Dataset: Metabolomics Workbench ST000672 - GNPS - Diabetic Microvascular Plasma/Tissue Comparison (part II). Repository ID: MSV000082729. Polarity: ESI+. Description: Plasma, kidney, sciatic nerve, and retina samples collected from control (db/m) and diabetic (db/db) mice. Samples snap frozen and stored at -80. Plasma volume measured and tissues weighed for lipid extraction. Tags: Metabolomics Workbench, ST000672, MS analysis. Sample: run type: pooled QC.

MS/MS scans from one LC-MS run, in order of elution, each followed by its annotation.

{"spectrum": 1, "pepmass": 295.2387, "z": "1+", "rt_seconds": 28, "m_z": [81.071,84.080,95.086,123.116,149.023,156.102,158.057,176.141,194.154,204.138,221.114,222.148,236.138,277.179,277.215,278.141,278.194,295.238], "abundance": [2,1,1,12,1,2,1,1,1,1,1,23,1,2,4,1,1,100], "annotation": ["C6H9+","","C7H11+","C9H15+","","C8H14NO2+","","","","","","C13H20NO2+","","","","","","C17H31N2O2+ precursor"]}
-> Ion C17H31N2O2+, likely [M+H]+ of C17H30N2O2; structure open.
Structure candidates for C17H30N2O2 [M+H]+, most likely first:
CC1(C)CC(N2C(=O)CC(C(C)(C)C)C2=O)CC(C)(C)N1 0.07
CCC(C)C1CC(=O)N(C2CC(C)(C)NC(C)(C)C2)C1=O 0.05
CCCCC1CC(=O)N(C2CC(C)(C)NC(C)(C)C2)C1=O 0.04
CC(C)CC1CC(=O)N(C2CC(C)(C)NC(C)(C)C2)C1=O 0.03
none of these 0.81

{"spectrum": 2, "pepmass": 288.2516, "z": "1+", "rt_seconds": 41, "m_z": [57.072,58.069,81.071,95.086,109.101,120.101,123.117,127.111,135.116,137.133,207.209,214.253,217.194,225.219,235.208,253.216,271.227,288.254], "abundance": [3,4,3,4,3,8,4,3,3,3,5,11,12,5,12,100,42,7], "annotation": ["","","","C7H11+","","","C9H15+","","","","","C14H32N+","C16H25+","","","C16H29O2+","C16H31O3+","C16H34NO3+ precursor"]}
-> Ion C16H34NO3+, likely [M+NH4]+ of C16H30O3; structure open.

{"spectrum": 3, "pepmass": 468.3089, "z": "1+", "rt_seconds": 61, "m_z": [89.061,104.106,125.001,133.084,177.122,184.073,195.120,283.176,285.238,391.224,409.233,415.317,433.240,450.296,451.368,468.309], "abundance": [1,4,2,1,1,21,1,5,2,2,3,1,1,7,2,100], "annotation": ["","C5H14NO+","C2H6O4P+","","","C5H15NO4P+","","","","C19H36O6P+","","","","C22H45NO6P+","","C22H47NO7P+ precursor"]}
-> Tentative: LPC 14:0 (C22H46NO7P, [M+H]+).

{"spectrum": 4, "pepmass": 476.2746, "z": "1+", "rt_seconds": 93, "m_z": [120.963,164.007,296.295,313.272,361.270,362.321,376.269,377.250,377.264,377.277,393.220,415.211,415.230,433.234,441.309,441.324,459.290,476.275], "abundance": [1,3,2,18,1,2,1,1,2,1,2,4,4,42,2,3,3,100], "annotation": ["","C2H8NNaO4P+","","C19H37O3+","","","","","","","","","","C19H39NaO7P+","","","","C21H44NNaO7P+ precursor"]}
-> C21H44NO7P, [M+Na]+: LPE 16:0 or an isomer (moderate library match).

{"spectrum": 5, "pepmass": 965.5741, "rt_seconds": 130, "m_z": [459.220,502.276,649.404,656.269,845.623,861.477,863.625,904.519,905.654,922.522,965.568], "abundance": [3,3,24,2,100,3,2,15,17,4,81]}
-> No annotation.

{"spectrum": 6, "pepmass": 562.3879, "z": "1+", "rt_seconds": 225, "m_z": [88.114,162.948,172.098,329.324,347.331,390.391,413.267,421.367,457.200,475.213,479.292,502.113,502.286,502.333,518.091,544.377,544.490,562.388], "abundance": [4,2,3,2,2,2,2,15,3,3,2,3,2,3,2,5,2,100], "annotation": ["","","","","C24H43O+","","C19H42O7P+","C27H49O3+","","","","","","C26H49NO6P+","","C29H55NO6P+","","C29H57NO7P+ precursor"]}
-> lysophosphatidylethanolamine; LPE 24:2; C29H56NO7P; [M+H]+. The chain is known only by its carbons and double bonds.

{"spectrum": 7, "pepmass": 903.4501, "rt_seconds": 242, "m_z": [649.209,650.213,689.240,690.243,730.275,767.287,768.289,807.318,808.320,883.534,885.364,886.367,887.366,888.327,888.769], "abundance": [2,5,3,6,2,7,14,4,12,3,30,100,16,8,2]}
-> No annotation.

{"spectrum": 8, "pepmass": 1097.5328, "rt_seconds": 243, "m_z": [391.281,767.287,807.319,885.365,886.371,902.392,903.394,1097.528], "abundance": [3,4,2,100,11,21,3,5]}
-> No confident match or formula.

{"spectrum": 9, "pepmass": 924.5595, "z": "1+", "rt_seconds": 281, "m_z": [361.274,647.500,837.436,907.525,924.553], "abundance": [6,100,6,20,27], "annotation": ["C23H37O3+","","","","C49H83NO13P+ precursor"]}
-> PI 40:8, C49H79O13P, [M+NH4]+; phosphatidylinositol by its class-specific fragments.

{"spectrum": 10, "pepmass": 826.5478, "z": "1+", "rt_seconds": 296, "m_z": [549.488,809.522,826.539], "abundance": [100,13,21], "annotation": ["C35H65O4+","C41H78O13P+","C41H81NO13P+ precursor"]}
-> Ion C41H81NO13P+, likely [M+NH4]+ of C41H77O13P; structure open.

{"spectrum": 11, "pepmass": 748.5110, "z": "1+", "rt_seconds": 324, "m_z": [184.073,253.245,340.294,563.505,633.593,690.565], "abundance": [27,3,4,100,3,6], "annotation": ["","","","C36H67O4+","",""]}
-> [M+H]+ of PS 33:1, C39H74NO10P (rule-based lipid annotation).

{"spectrum": 12, "pepmass": 714.5063, "z": "1+", "rt_seconds": 336, "m_z": [184.074,269.223,287.240,313.272,324.330,393.249,497.399,573.493,585.534,599.501,655.445,697.486,714.511], "abundance": [5,2,4,6,1,2,2,9,1,64,1,15,100], "annotation": ["C5H15NO4P+","","","C19H37O3+","","","","","","","","","C39H73NO8P+ precursor"]}
-> The ion is C39H73NO8P+.
